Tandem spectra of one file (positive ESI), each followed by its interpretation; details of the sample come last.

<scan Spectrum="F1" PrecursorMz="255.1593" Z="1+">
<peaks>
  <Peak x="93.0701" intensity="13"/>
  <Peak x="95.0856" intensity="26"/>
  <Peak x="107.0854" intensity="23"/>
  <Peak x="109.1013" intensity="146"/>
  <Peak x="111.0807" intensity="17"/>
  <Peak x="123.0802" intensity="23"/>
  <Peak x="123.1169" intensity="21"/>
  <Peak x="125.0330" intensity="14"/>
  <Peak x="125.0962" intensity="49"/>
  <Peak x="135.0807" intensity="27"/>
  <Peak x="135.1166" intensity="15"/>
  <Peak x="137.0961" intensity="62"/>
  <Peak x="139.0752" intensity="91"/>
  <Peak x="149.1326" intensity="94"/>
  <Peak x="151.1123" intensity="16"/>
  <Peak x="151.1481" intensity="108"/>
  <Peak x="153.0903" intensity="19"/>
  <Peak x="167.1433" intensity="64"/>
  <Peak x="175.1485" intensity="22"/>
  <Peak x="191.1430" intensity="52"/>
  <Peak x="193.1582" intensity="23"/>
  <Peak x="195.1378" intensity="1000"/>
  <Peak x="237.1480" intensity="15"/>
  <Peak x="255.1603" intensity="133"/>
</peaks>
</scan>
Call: Ion formula C14H23O4+; adduct and structure open. Observed at 8.5 min.
Assigned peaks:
- 109.1013 = C8H13+
- 125.0962 = C8H13O+
- 137.0961 = C9H13O+
- 139.0752 = C8H11O2+
- 149.1326 = C11H17+
- 151.1481 = C11H19+
- 167.1433 = C11H19O+ (C3H4O3 lost)
- 191.1430 = C13H19O+ (CH2O2 + H2O lost)
- 195.1378 = C12H19O2+ (C2H4O2 lost)
- 255.1603 = precursor

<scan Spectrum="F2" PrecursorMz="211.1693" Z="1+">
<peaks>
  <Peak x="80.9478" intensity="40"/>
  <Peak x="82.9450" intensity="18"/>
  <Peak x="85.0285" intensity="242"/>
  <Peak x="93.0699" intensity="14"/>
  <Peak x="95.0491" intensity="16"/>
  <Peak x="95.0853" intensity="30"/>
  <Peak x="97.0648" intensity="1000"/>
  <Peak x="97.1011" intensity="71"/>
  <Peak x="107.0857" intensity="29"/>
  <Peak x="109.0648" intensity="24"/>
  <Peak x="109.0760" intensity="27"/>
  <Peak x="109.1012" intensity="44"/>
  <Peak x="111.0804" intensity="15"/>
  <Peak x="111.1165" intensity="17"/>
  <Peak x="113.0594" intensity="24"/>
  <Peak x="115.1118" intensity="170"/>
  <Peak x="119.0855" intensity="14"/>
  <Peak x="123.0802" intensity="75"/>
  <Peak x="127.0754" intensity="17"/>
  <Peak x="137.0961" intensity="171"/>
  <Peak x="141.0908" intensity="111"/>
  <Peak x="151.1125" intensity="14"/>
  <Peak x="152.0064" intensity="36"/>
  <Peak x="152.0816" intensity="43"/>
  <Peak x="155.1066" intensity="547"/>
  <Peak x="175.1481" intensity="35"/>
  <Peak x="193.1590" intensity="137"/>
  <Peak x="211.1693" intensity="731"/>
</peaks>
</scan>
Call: Ion formula C13H23O2+; adduct and structure open. Observed at 9.9 min.
Assigned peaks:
- 85.0285 = C4H5O2+
- 97.0648 = C6H9O+
- 97.1011 = C7H13+
- 109.1012 = C8H13+
- 115.1118 = C7H15O+ (C6H8O lost)
- 123.0802 = C8H11O+ (C5H12O lost)
- 137.0961 = C9H13O+ (C4H10O lost)
- 141.0908 = C8H13O2+ (C5H10 lost)
- 155.1066 = C9H15O2+ (C4H8 lost)
- 193.1590 = C13H21O+ (H2O lost)
- 211.1693 = precursor

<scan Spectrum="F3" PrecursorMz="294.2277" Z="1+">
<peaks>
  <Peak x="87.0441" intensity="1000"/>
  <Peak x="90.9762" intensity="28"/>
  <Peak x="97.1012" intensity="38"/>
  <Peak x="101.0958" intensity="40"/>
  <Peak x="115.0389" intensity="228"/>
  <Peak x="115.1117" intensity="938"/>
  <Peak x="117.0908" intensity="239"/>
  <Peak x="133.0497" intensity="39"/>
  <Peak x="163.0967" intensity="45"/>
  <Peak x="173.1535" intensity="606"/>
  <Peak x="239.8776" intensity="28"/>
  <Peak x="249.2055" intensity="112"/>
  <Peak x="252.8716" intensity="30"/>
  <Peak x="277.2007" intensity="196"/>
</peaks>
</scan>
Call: Ion C14H32NO5+, likely [M+NH4]+ of C14H28O5; structure open. Observed at 9.9 min.
Structure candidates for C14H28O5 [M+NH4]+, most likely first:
- 2-[2-(2-butoxypropoxy)propoxy]propyl formate, CCCCOC(C)COC(C)COC(C)COC=O (9%)
- CCCCOCC(C)OCC(C)OCC(C)OC=O (in silico) (7%)
- CCCCOCCCOCCCOCCCOC=O (in silico) (3%)
- 2-[2-(2-butan-2-yloxypropoxy)propoxy]propyl formate, CCC(C)OC(C)COC(C)COC(C)COC=O (3%)
- something else (78%)
Assigned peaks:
- 87.0441 = C4H7O2+
- 115.0389 = C5H7O3+
- 115.1117 = C7H15O+
- 117.0908 = C6H13O2+
- 163.0967 = C7H15O4+
- 173.1535 = C10H21O2+
- 249.2055 = C13H29O4+ (CH3NO lost)
- 277.2007 = C14H29O5+ (NH3 lost)

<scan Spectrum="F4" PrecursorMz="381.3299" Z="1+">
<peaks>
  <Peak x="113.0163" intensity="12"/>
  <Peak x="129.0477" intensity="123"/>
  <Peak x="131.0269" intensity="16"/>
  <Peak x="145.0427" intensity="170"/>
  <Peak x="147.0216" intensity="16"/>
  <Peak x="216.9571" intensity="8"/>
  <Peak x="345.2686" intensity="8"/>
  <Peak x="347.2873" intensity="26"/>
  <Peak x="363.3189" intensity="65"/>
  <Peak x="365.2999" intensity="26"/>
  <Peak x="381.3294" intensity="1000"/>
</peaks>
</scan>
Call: No annotation. Observed at 10.0 min.

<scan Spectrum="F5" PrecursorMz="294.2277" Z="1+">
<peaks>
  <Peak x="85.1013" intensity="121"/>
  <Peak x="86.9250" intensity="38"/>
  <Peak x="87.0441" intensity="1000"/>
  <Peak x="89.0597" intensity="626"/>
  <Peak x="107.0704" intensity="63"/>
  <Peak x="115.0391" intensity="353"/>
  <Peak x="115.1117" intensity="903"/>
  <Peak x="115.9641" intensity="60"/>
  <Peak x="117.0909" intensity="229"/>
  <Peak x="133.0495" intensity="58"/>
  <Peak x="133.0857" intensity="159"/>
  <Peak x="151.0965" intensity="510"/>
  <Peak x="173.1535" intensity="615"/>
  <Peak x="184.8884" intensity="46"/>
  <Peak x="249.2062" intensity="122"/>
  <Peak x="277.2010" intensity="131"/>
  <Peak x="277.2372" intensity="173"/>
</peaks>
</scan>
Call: Ion C14H32NO5+, likely [M+NH4]+ of C14H28O5; structure open. Observed at 10.0 min.
Assigned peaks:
- 85.1013 = C6H13+
- 87.0441 = C4H7O2+
- 89.0597 = C4H9O2+
- 107.0704 = C4H11O3+
- 115.0391 = C5H7O3+
- 115.1117 = C7H15O+
- 117.0909 = C6H13O2+
- 133.0495 = C5H9O4+
- 133.0857 = C6H13O3+
- 151.0965 = C6H15O4+
- 173.1535 = C10H21O2+
- 249.2062 = C13H29O4+ (CH3NO lost)
- 277.2010 = C14H29O5+ (NH3 lost)

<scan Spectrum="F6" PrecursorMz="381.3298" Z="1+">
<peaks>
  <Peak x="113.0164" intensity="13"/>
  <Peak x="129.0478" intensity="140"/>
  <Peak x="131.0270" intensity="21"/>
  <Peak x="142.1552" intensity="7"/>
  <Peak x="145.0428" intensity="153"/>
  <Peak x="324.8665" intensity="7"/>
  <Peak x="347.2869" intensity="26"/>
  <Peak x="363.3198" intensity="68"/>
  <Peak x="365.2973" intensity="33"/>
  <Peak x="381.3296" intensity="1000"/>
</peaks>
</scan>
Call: Unassigned. Observed at 10.1 min.

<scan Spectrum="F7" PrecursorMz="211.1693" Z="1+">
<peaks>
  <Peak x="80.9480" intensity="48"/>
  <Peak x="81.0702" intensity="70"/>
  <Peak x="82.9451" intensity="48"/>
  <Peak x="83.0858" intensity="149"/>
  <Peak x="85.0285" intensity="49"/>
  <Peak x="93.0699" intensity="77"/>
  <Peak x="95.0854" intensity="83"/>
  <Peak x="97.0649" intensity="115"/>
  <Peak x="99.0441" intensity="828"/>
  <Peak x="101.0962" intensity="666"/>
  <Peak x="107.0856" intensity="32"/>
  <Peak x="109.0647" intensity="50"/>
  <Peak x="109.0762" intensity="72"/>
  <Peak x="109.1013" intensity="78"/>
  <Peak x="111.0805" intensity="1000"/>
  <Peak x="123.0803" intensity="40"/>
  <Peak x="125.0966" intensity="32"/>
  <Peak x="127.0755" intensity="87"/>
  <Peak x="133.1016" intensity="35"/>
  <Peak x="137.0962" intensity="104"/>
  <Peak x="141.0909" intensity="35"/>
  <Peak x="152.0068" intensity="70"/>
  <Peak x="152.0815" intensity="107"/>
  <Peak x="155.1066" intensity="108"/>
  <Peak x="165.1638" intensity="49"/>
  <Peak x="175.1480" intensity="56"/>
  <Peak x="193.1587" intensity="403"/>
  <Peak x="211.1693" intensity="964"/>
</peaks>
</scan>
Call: Ion formula C13H23O2+; adduct and structure open. Observed at 10.1 min.
Assigned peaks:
- 81.0702 = C6H9+
- 83.0858 = C6H11+
- 85.0285 = C4H5O2+
- 93.0699 = C7H9+
- 95.0854 = C7H11+
- 97.0649 = C6H9O+
- 99.0441 = C5H7O2+
- 101.0962 = C6H13O+
- 109.0647 = C7H9O+
- 109.1013 = C8H13+
- 111.0805 = C7H11O+
- 127.0755 = C7H11O2+ (C6H12 lost)
- 137.0962 = C9H13O+ (C4H10O lost)
- 155.1066 = C9H15O2+ (C4H8 lost)
- 165.1638 = C12H21+ (CH2O2 lost)
- 175.1480 = C13H19+ (2 H2O lost)
- 193.1587 = C13H21O+ (H2O lost)
- 211.1693 = precursor

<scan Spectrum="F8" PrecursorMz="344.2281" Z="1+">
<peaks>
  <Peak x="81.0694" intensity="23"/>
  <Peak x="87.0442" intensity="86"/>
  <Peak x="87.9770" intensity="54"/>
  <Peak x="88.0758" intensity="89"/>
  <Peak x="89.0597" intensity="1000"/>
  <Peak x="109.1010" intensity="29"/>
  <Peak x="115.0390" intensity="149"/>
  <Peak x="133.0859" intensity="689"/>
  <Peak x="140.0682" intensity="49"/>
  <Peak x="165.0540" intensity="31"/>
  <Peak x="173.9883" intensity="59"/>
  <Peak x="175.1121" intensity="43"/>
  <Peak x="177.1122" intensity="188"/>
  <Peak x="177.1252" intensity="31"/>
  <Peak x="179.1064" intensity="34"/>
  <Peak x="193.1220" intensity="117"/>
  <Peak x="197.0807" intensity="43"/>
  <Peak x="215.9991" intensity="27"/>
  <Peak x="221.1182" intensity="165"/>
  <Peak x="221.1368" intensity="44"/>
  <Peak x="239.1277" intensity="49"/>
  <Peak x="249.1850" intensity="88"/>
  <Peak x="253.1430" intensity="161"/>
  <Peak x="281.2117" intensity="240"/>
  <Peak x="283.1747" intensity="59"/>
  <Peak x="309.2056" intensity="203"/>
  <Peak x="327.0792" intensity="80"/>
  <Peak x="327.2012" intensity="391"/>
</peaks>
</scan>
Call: [M+NH4]+ of C14H30O8: heptaethylene glycol, OCCOCCOCCOCCOCCOCCOCCO, or an isomer much like it. Class: Organooxygen compounds. Observed at 10.3 min.
Structure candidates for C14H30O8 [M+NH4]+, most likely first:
- heptaethylene glycol, OCCOCCOCCOCCOCCOCCOCCO (45%)
- something else (55%)
Assigned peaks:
- 87.0442 = C4H7O2+
- 89.0597 = C4H9O2+
- 115.0390 = C5H7O3+
- 133.0859 = C6H13O3+
- 175.1121 = C12H15O+
- 177.1122 = C8H17O4+
- 283.1747 = C12H27O7+ (C2H7NO lost)
- 327.2012 = C14H31O8+ (NH3 lost)

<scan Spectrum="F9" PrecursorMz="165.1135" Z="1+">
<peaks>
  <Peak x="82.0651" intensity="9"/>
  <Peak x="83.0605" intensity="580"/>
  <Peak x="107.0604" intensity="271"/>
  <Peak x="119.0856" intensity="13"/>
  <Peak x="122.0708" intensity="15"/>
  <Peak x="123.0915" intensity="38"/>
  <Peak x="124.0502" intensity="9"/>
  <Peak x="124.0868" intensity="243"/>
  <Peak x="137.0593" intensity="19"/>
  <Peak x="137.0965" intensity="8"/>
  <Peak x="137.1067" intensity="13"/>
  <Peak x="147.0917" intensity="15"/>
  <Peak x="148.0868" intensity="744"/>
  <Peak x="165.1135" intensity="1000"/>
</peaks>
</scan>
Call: Ion formula C8H13N4+; adduct and structure open. Observed at 10.4 min.
Assigned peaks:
- 83.0605 = C4H7N2+ (C4H6N2 lost)
- 107.0604 = C6H7N2+ (C2H6N2 lost)
- 123.0915 = C7H11N2+ (CH2N2 lost)
- 124.0868 = C6H10N3+ (C2H3N lost)
- 148.0868 = C8H10N3+ (NH3 lost)
- 165.1135 = precursor

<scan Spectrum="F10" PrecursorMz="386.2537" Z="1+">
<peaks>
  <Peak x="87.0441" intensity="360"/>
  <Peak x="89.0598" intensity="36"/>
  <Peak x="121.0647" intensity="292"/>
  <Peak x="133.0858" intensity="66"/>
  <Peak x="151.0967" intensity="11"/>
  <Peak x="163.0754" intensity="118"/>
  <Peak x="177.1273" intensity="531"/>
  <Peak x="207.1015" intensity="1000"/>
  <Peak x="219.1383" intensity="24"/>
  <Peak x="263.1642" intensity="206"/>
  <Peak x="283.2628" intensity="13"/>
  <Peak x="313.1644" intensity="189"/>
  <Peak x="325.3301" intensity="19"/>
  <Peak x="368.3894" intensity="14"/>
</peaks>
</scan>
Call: Ion formula C20H36NO6+; adduct and structure open. Class: Benzene and substituted derivatives. Observed at 10.6 min.
Assigned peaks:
- 87.0441 = C4H7O2+
- 121.0647 = C8H9O+
- 133.0858 = C6H13O3+
- 163.0754 = C10H11O2+
- 177.1273 = C12H17O+
- 207.1015 = C12H15O3+
- 313.1644 = C16H25O6+ (C4H11N lost)

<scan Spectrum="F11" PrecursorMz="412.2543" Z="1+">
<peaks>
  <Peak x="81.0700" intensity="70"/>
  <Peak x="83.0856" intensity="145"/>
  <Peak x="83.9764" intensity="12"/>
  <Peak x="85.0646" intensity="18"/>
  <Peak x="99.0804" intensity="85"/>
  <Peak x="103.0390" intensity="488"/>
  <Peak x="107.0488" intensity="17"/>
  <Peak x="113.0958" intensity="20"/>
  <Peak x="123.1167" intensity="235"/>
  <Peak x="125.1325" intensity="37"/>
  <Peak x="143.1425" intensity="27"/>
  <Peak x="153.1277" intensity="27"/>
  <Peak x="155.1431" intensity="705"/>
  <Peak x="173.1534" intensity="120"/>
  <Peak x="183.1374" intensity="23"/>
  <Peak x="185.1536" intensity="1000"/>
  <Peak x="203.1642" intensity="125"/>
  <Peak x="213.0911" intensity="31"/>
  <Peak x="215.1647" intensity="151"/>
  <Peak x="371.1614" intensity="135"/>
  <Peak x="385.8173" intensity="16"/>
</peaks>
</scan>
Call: Ion C18H38NO9+, likely [M+NH4]+ of C18H34O9; structure open. Observed at 10.6 min.
Assigned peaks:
- 81.0700 = C6H9+
- 83.0856 = C6H11+
- 99.0804 = C6H11O+
- 103.0390 = C4H7O3+
- 123.1167 = C9H15+
- 155.1431 = C10H19O+
- 173.1534 = C10H21O2+
- 185.1536 = C11H21O2+
- 203.1642 = C11H23O3+
- 215.1647 = C12H23O3+

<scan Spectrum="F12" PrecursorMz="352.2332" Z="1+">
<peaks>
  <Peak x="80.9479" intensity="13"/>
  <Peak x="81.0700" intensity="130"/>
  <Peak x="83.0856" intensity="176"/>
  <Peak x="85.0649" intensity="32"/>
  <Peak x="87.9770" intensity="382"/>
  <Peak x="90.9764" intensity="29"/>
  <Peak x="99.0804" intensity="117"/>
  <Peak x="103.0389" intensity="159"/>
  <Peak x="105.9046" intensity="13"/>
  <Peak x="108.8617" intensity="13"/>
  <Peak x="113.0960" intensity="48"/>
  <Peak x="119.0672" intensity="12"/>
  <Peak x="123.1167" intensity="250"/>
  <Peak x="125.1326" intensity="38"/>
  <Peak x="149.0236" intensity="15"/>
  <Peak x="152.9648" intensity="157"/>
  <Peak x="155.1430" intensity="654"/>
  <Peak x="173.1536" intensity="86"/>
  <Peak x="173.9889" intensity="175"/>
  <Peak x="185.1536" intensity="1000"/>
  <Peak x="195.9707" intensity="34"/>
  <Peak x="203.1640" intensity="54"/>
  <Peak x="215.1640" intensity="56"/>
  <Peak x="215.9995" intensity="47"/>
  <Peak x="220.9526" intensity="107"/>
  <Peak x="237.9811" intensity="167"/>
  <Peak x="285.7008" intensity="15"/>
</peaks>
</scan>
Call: Ion C16H34NO7+, likely [M+NH4]+ of C16H30O7; structure open. Observed at 10.6 min.
Assigned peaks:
- 81.0700 = C6H9+
- 83.0856 = C6H11+
- 99.0804 = C6H11O+
- 103.0389 = C4H7O3+
- 113.0960 = C7H13O+
- 123.1167 = C9H15+
- 155.1430 = C10H19O+
- 173.1536 = C10H21O2+
- 185.1536 = C11H21O2+
- 203.1640 = C11H23O3+
- 215.1640 = C12H23O3+

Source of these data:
Instrument: Q Exactive
Run details: run type: blank; method: C18 reverse phase, positive ESI, Q Exactive
Dataset: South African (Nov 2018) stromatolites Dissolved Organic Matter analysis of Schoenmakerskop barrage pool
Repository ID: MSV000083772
